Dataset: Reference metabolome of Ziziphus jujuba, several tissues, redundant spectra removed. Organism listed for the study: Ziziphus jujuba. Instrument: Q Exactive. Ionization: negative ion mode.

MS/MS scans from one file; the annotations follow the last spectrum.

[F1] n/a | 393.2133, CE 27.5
59.0138,100 C2H3O2-
60.0171,1
71.0139,8 C3H3O2-
85.0296,1
89.0246,10 C3H5O3-
101.0246,3
113.0247,4
119.0352,4 C4H7O4-
129.0925,2
143.0353,1
143.1078,1
161.0456,1
179.0568,2
[F2] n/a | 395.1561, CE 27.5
59.0138,13 C2H3O2-
71.0139,12 C3H3O2-
72.9932,3 C2HO3-
75.0088,13 C2H3O3-
85.0296,17 C4H5O2-
85.0660,7 C5H9O-
87.0088,5 C3H3O3-
95.0140,5 C5H3O2-
99.0090,8 C4H3O3-
99.0817,18 C6H11O-
113.0247,18 C5H5O3-
145.0872,70 C7H13O3-
249.0614,15 C9H13O8-
395.1559,100 C16H27O11- (precursor)
[F3] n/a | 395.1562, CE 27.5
59.0138,28 C2H3O2-
71.0139,22 C3H3O2-
75.0088,17 C2H3O3-
85.0297,22 C4H5O2-
87.0089,7 C3H3O3-
89.0246,9 C3H5O3-
99.0089,9 C4H3O3-
99.0818,33 C6H11O-
113.0247,30 C5H5O3-
145.0873,63 C7H13O3-
233.0456,7
249.0615,21 C9H13O8-
267.0721,10 C9H15O9-
395.1550,100 C16H27O11- (precursor)
[F4] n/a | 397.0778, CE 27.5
67.0189,2
72.9932,3
83.0139,3
85.0296,16 C4H5O2-
101.0248,2
111.0090,100 C5H3O3-
112.0124,3
129.0197,5 C5H5O4-
145.0297,2
154.9989,14
160.0166,1
173.0094,30 C6H5O6-
175.0401,2
361.1409,2
[F5] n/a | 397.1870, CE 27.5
87.0451,4 C4H7O2-
111.0089,8 C5H3O3-
113.0610,7 C6H9O2-
137.0974,4 C9H13O-
173.0091,3 C6H5O6-
257.1547,12 C17H21O2-
261.1134,10 C15H17O4-
273.1860,9 C18H25O2-
309.2074,4 C18H29O4- (loss of C2O4)
335.1862,39 C19H27O5- (loss of CH2O3)
336.1893,5
353.1975,4 C19H29O6- (loss of CO2)
379.1759,13 C20H27O7- (loss of H2O)
397.1870,100 C20H29O8- (precursor)
[F6] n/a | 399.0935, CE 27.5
59.0137,9 C2H3O2-
61.9883,8
85.0297,13 C4H5O2-
105.0347,18 C7H5O-
111.0089,7 C5H3O3-
123.0455,9 C7H7O2-
129.0197,6 C5H5O4-
133.0298,100 C8H5O2-
149.0245,8 C8H5O3-
177.0196,59 C9H5O4-
191.0353,7 C10H7O4-
223.0454,6 C7H11O8-
265.0716,15 C13H13O6-
279.0511,7 C13H11O7-
[F7] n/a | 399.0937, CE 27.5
57.0345,15 C3H5O-
59.0138,11 C2H3O2-
61.9883,98
71.0139,10 C3H3O2-
83.0140,10 C4H3O2-
85.0296,83 C4H5O2-
101.0246,9 C4H5O3-
111.0090,37 C5H3O3-
129.0196,32 C5H5O4-
134.0376,10 C8H6O2-•
161.0248,9 C9H5O3-
195.0662,10 C10H11O4-
205.0354,35 C7H9O7-
223.0460,100 C7H11O8-
[F8] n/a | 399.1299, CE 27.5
59.0138,5 C2H3O2-
71.0139,4 C3H3O2-
73.0295,1
85.0296,3
101.0244,3
113.0246,1
117.0352,1
132.0221,1
133.0298,29 C8H5O2-
135.0456,7 C8H7O2-
161.0247,100 C9H5O3-
162.0281,6
179.0350,3
399.1299,63 C18H23O10- (precursor)
[F9] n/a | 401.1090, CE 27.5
59.0138,38 C2H3O2-
71.0139,32 C3H3O2-
72.9932,17 C2HO3-
87.0089,60 C3H3O3-
89.0246,42 C3H5O3-
101.0246,15 C4H5O3-
113.0246,15 C5H5O3-
133.0144,22 C4H5O5-
179.0560,15 C6H11O6-
179.0716,30 C10H11O3-
265.0717,55 C13H13O6-
295.0826,26 C14H15O7-
341.1094,59
401.1091,100 C17H21O11- (precursor)
[F10] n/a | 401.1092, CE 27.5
59.0138,16 C2H3O2-
61.9883,9
71.0139,17 C3H3O2-
75.0088,16 C2H3O3-
85.0296,19 C4H5O2-
87.0089,7 C3H3O3-
99.0090,9 C4H3O3-
107.0504,10
113.0247,24 C5H5O3-
133.0297,6
151.0403,17 C8H7O3-
249.0615,26 C9H13O8-
267.0720,45
401.1089,100 C17H21O11- (precursor)
[F11] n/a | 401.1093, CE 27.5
87.0089,58 C3H3O3-
163.0403,20 C9H7O3-
164.0480,12 C9H8O3-•
176.0482,12 C10H8O3-•
178.0638,19 C10H10O3-•
179.0715,34 C10H11O3-
191.0352,21 C10H7O4-
205.0507,11 C11H9O4-
262.0482,11 C13H10O6-•
265.0716,54 C13H13O6-
277.0717,27 C14H13O6-
295.0822,71 C14H15O7-
355.1038,20 C16H19O9- (loss of CH2O2)
401.1089,100 C17H21O11- (precursor)
[F12] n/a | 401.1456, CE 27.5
59.0138,100 C2H3O2-
61.9884,34
71.0139,7 C3H3O2-
85.0296,3
89.0246,7 C3H5O3-
101.0248,3
113.0249,5 C5H5O3-
146.0377,18 C9H6O2-•
161.0608,7 C10H9O2-
164.0482,14 C9H8O3-•
177.0196,4 C9H5O4-
179.0716,56 C10H11O3-
267.0723,5 C9H15O9-
341.1093,6

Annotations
F1 (393.2133): Ion formula C18H33O9-; adduct and structure open.
Structure candidates, most likely first: 0.09 CC(CCCCCCCC(O)CC(=O)O)OC1OC(CO)C(O)C(O)C1O as [M-H]- (in silico) | 0.04 p-Menthane-7,8-diol 8-glucoside, CC(C)(OC1OC(CO)C(O)C(O)C1O)C1CCC(CO)CC1 as [M+CH3COO]- | 0.87 none of these
F2 (395.1561): Ion formula C16H27O11-; adduct and structure open.
F3 (395.1562): Ion formula C16H27O11-; adduct and structure open.
F4 (397.0778): Likely formula C17H18O11 ([M-H]-, ion C17H17O11-).
F5 (397.1870): Likely formula C20H30O8 ([M-H]-, ion C20H29O8-).
F6 (399.0935): Ion formula C17H19O11-; adduct and structure open.
F7 (399.0937): Ion formula C17H19O11-; adduct and structure open.
F8 (399.1299): Likely formula C18H24O10 ([M-H]-, ion C18H23O10-).
F9 (401.1090): Ion formula C17H21O11-; adduct and structure open.
F10 (401.1092): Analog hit: 6-(3-benzoyloxy-2-hydroxypropoxy)-3,4,5-trihydroxyoxane-2-carboxylic acid | O=C(OCC(O)COC1OC(C(=O)O)C(O)C(O)C1O)c1ccccc1 | [M-H]- | delta +30.0106 | +CH2O. That gives C17H22O11 ([M-H]-). The formula is firmer than the structure.
F11 (401.1093): Ion formula C17H21O11-; adduct and structure open.
F12 (401.1456): Ion formula C18H25O10-; adduct and structure open.
